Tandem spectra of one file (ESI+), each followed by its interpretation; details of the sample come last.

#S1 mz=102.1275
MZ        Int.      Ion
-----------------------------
41.0388   46        C3H5+ loss of C3H11N
42.0332   8
43.0546   100       C3H7+ loss of C3H9N
44.0474   8
46.0655   50        C2H8N+ loss of C4H8
57.0718   11
58.0660   31        C3H8N+ loss of C3H8
74.0953   15        C4H12N+ loss of C2H4
82.0646   4
102.1289  20
Interpretation: Ion formula C6H16N+; adduct and structure open. Class: Organonitrogen compounds. Retention time: 1917 s.

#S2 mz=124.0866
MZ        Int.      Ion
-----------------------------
42.0345   23        C2H4N+ loss of C4H6N2
56.0500   90        C3H6N+ loss of C3H4N2
66.0344   7         C4H4N+ loss of C2H6N2
68.0499   4
69.0444   3
80.0506   8
81.0451   8         C4H5N2+ loss of C2H5N
82.0529   8
83.0605   100       C4H7N2+ loss of C2H3N
93.0449   6         C5H5N2+ loss of CH5N
95.0604   11        C5H7N2+ loss of CH3N
96.0684   17
97.0761   18        C5H9N2+ loss of HCN
107.0612  10        C6H7N2+ loss of NH3
109.0632  9
124.0872  53        C6H10N3+ precursor
Interpretation: Ion formula C6H10N3+; adduct and structure open. May be an in-source fragment. Retention time: 1934 s.

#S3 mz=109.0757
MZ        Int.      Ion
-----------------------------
41.0391   76        C3H5+ loss of C3H4N2
42.0345   12        C2H4N+ loss of C4H5N
42.0544   12
55.0418   13
65.0388   16        C5H5+ loss of CH4N2
66.0350   4
67.0405   15
68.0498   100       C4H6N+ loss of C2H3N
69.0434   8
69.0547   3
80.0502   6         C5H6N+ loss of CH3N
82.0499   4
92.0482   5
93.0549   4
94.0506   6
109.0746  52
Interpretation: Ion formula C6H9N2+; adduct and structure open. Retention time: 1938 s.

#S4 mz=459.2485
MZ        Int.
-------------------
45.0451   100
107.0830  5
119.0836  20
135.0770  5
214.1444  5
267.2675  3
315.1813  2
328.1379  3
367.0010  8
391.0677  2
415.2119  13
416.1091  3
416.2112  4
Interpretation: No confident match or formula. Retention time: 1922 s.

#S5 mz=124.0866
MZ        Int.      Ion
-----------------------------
42.0343   18        C2H4N+ loss of C4H6N2
44.0490   4
55.0420   2
56.0498   58        C3H6N+ loss of C3H4N2
66.0338   2
68.0495   6         C4H6N+ loss of C2H4N2
70.0658   3
80.0504   4
81.0447   4
82.0520   6
83.0605   100       C4H7N2+ loss of C2H3N
93.0443   4
95.0594   7         C5H7N2+ loss of CH3N
96.0687   17
97.0756   14        C5H9N2+ loss of HCN
107.0603  10        C6H7N2+ loss of NH3
109.0626  5
124.0871  44        C6H10N3+ precursor
Interpretation: Ion formula C6H10N3+; adduct and structure open. Retention time: 1900 s.

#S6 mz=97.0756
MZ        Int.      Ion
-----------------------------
42.0341   28        C2H4N+ loss of C3H5N
55.0367   21
55.0532   6         C4H7+ loss of CH2N2
56.0497   100       C3H6N+ loss of C2H3N
82.0526   22
97.0755   77        C5H9N2+ precursor
Interpretation: Ion formula C5H9N2+; adduct and structure open. Retention time: 1908 s.

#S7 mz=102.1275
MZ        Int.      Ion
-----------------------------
41.0395   37        C3H5+ loss of C3H11N
43.0539   14        C3H7+ loss of C3H9N
43.9394   10
45.0320   14
46.0661   22        C2H8N+ loss of C4H8
56.0487   6
58.0656   100       C3H8N+ loss of C3H8
74.0965   46        C4H12N+ loss of C2H4
102.1291  52
Interpretation: Likely formula C6H15N ([M+H]+, ion C6H16N+). Class: Organonitrogen compounds. Retention time: 1951 s.
Ranked candidates for C6H15N [M+H]+: Triethylamine, CCN(CC)CC: 45%; not listed: 55%

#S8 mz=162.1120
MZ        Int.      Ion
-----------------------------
41.0389   100       C3H5+
43.0179   66        C2H3O+
45.0345   24        C2H5O+
56.0499   20        C3H6N+
57.0325   24        C3H5O+
58.0646   14        C3H8N+
60.0802   70        C3H10N+
62.0613   15
69.0319   29
72.0458   14
78.0334   8         C5H4N+ loss of C2H12O3
80.0479   8
85.0276   85        C4H5O2+ loss of C3H11NO
85.0562   2
97.0280   16
102.0912  54        C5H12NO+ loss of C2H4O2
103.0374  37
103.1086  13
134.0682  5
162.1114  63        C7H16NO3+ precursor
Interpretation: Ion formula C7H16NO3+; adduct and structure open. Class: Organonitrogen compounds. Retention time: 1931 s.

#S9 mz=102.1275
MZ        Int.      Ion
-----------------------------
41.0390   27        C3H5+ loss of C3H11N
43.0554   24
44.0484   20        C2H6N+ loss of C4H10
56.0494   4
58.0659   100       C3H8N+ loss of C3H8
60.0805   46        C3H10N+ loss of C3H6
69.0573   21
72.0808   71        C4H10N+ loss of C2H6
74.0123   3
74.0590   56
74.0960   56        C4H12N+ loss of C2H4
84.0808   21
102.1281  74        C6H16N+ precursor
Interpretation: Likely formula C6H15N ([M+H]+, ion C6H16N+). Class: Organonitrogen compounds. Retention time: 1949 s.
Ranked candidates for C6H15N [M+H]+: hexylamine, CCCCCCN: 41%; not listed: 59%

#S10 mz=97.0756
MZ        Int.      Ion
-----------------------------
41.0386   9         C3H5+ loss of C2H4N2
42.0350   17
53.0011   4
56.0503   100       C3H6N+ loss of C2H3N
56.0781   3
69.0506   5
70.0658   18        C4H8N+ loss of HCN
81.0454   11        C4H5N2+ loss of CH4
82.0516   32
97.0773   48
Interpretation: Ion formula C5H9N2+; adduct and structure open. Class: Azoles. Retention time: 1941 s.

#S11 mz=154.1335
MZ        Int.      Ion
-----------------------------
60.0794   14
68.0493   100       C4H6N+ loss of C4H10N2
92.0474   6
95.0610   81        C5H7N2+ loss of C3H9N
98.0954   23        C6H12N+ loss of C2H4N2
112.0743  14
119.0311  35
119.0707  3
137.0827  19
154.1308  27
Interpretation: Likely formula C8H15N3 ([M+H]+, ion C8H16N3+). Retention time: 1878 s.
Ranked candidates: 2-(1H-imidazol-5-yl)ethyl-trimethylazanium, C[N+](C)(C)CCc1cnc[nH]1 as [M]+: 6%; 2-(4-propan-2-yl-1H-imidazol-5-yl)ethanamine, CC(C)c1nc[nH]c1CCN as [M+H]+: 4%; not listed: 90%

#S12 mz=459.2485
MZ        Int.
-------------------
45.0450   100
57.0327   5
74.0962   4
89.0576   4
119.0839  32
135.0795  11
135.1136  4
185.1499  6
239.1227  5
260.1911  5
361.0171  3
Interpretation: No confident match or formula. Retention time: 1889 s.

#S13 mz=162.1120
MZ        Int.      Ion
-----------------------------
43.0181   41        C2H3O+
60.0817   100       C3H10N+ protonated trimethylamine
73.0277   16
85.0279   20        C4H5O2+ acylcarnitine marker
88.0223   15
94.0675   11
102.0904  34        C5H12NO+ loss of C2H4O2
103.0395  90        C4H7O3+ (*CC(O)CC(=O)O)
118.1241  2
162.1087  52
Interpretation: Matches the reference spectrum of Carnitine. Formula C7H16NO3, ion [M]+, structure C[N+](C)(C)CC(O)CC(=O)O. No standard was run, so an isomer is possible. Compound class: Organic nitrogen compounds > Organonitrogen compounds. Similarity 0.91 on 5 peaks. Retention time: 1928 s.

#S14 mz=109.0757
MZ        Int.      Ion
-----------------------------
41.0382   12        C3H5+ loss of C3H4N2
57.0321   13
65.0389   11        C5H5+ loss of CH4N2
67.0508   31
68.0491   70        C4H6N+ loss of C2H3N
80.0488   21        C5H6N+ loss of CH3N
81.0672   19
82.0657   47        C5H8N+ loss of HCN
92.0483   37        C6H6N+ loss of NH3
93.0570   2
94.0517   14        C5H6N2+•
109.0761  100       C6H9N2+ precursor
Interpretation: Ion formula C6H9N2+; adduct and structure open. Retention time: 1897 s.

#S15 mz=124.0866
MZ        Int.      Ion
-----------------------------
42.0346   21        C2H4N+ loss of C4H6N2
56.0502   70        C3H6N+ loss of C3H4N2
66.0341   4         C4H4N+ loss of C2H6N2
68.0497   5         C4H6N+ loss of C2H4N2
80.0490   3
81.0454   9         C4H5N2+ loss of C2H5N
82.0531   8
83.0606   100       C4H7N2+ loss of C2H3N
93.0447   5         C5H5N2+ loss of CH5N
95.0603   8         C5H7N2+ loss of CH3N
96.0679   19
97.0763   17        C5H9N2+ loss of HCN
107.0600  5         C6H7N2+ loss of NH3
109.0630  8
124.0867  42        C6H10N3+ precursor
Interpretation: Ion formula C6H10N3+; adduct and structure open. Retention time: 1935 s.

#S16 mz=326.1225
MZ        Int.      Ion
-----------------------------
56.0491   10        C3H6N+
89.0573   8
97.0279   8         C5H5O2+
119.0495  6         C8H7O+
123.0451  5         C7H7O2+
136.0751  25        C8H10NO+
142.0496  8         C6H8NO3+
144.0651  5         C6H10NO3+
148.0744  46
148.8459  4
150.0897  13
156.0640  5
160.0718  5
161.0649  5
162.0748  9         C6H12NO4+
165.0541  57        C9H9O3+
172.0764  8         C11H10NO+
182.0816  23        C9H12NO3+
202.0665  3
220.0958  13        C12H14NO3+
224.0915  6         C11H14NO4+
244.0954  5         C14H14NO3+ loss of CH6O4
260.0886  16        C11H16O7+•
280.1165  51        C14H18NO5+ loss of CH2O2
281.1241  6
308.1121  100       C15H18NO6+ loss of H2O
309.1143  3
326.1226  21        C15H20NO7+ precursor
Interpretation: Ion formula C15H20NO7+; adduct and structure open. Class: Carboxylic acids and derivatives. Retention time: 1871 s.

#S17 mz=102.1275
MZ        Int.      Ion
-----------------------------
41.0390   46        C3H5+ loss of C3H11N
43.0548   24        C3H7+ loss of C3H9N
56.0511   38
57.0568   11
58.0655   100       C3H8N+ loss of C3H8
60.0807   33        C3H10N+ loss of C3H6
72.0808   15        C4H10N+ loss of C2H6
74.0977   24
84.0804   8
102.1276  28        C6H16N+ precursor
Interpretation: Likely formula C6H15N ([M+H]+, ion C6H16N+). Class: Organonitrogen compounds. Retention time: 1885 s.
Ranked candidates for C6H15N [M+H]+: Triethylamine, CCN(CC)CC: 27%; Dipropylamine, CCCNCCC: 4%; hexylamine, CCCCCCN: 4%; not listed: 65%

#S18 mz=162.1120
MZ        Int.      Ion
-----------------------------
43.0185   95        C2H3O+
44.0497   6         C2H6N+
59.0748   4
60.0462   11
60.0807   100       C3H10N+ protonated trimethylamine
85.0283   65        C4H5O2+ acylcarnitine marker
94.0637   9
102.0911  12        C5H12NO+ loss of C2H4O2
103.0389  100       C4H7O3+ (*CC(O)CC(=O)O)
116.0700  12
116.1080  21
162.1106  64        C7H16NO3+ precursor
Interpretation: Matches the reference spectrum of Carnitine. Formula C7H16NO3, ion [M]+, structure C[N+](C)(C)CC(O)CC(=O)O. A positional isomer or stereoisomer could give the same spectrum. Belongs to Organic nitrogen compounds > Organonitrogen compounds. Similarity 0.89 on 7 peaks. Retention time: 1893 s.

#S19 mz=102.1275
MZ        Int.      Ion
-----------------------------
41.0393   43        C3H5+ loss of C3H11N
43.0541   46        C3H7+ loss of C3H9N
44.0496   9         C2H6N+ loss of C4H10
46.0661   44        C2H8N+ loss of C4H8
56.0493   77
56.0569   50
58.0659   80        C3H8N+ loss of C3H8
60.0802   17        C3H10N+ loss of C3H6
72.0787   9
73.0881   18
74.0973   100       C4H12N+ loss of C2H4
84.0561   43
84.0962   2
84.9370   2
102.1280  49        C6H16N+ precursor
Interpretation: Likely formula C6H15N ([M+H]+, ion C6H16N+). Class: Organonitrogen compounds. Retention time: 1885 s.
Ranked candidates for C6H15N [M+H]+: hexylamine, CCCCCCN: 15%; Dipropylamine, CCCNCCC: 4%; not listed: 81%

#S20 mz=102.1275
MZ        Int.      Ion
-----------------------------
41.0380   13        C3H5+ loss of C3H11N
43.0289   12
43.0545   100       C3H7+ loss of C3H9N
44.0494   63        C2H6N+ loss of C4H10
44.0697   3
45.0342   32
46.0661   89        C2H8N+ loss of C4H8
58.0657   35        C3H8N+ loss of C3H8
72.0803   66        C4H10N+ loss of C2H6
73.0055   23
74.0944   63
84.0807   71
102.1274  56        C6H16N+ precursor
Interpretation: Ion formula C6H16N+; adduct and structure open. Class: Organonitrogen compounds. Retention time: 1917 s.

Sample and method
Organism or sample type: Homo sapiens
Mass spectrometer: 6545 Q-TOF LC/MS
Dose: 10 uL injection
Title: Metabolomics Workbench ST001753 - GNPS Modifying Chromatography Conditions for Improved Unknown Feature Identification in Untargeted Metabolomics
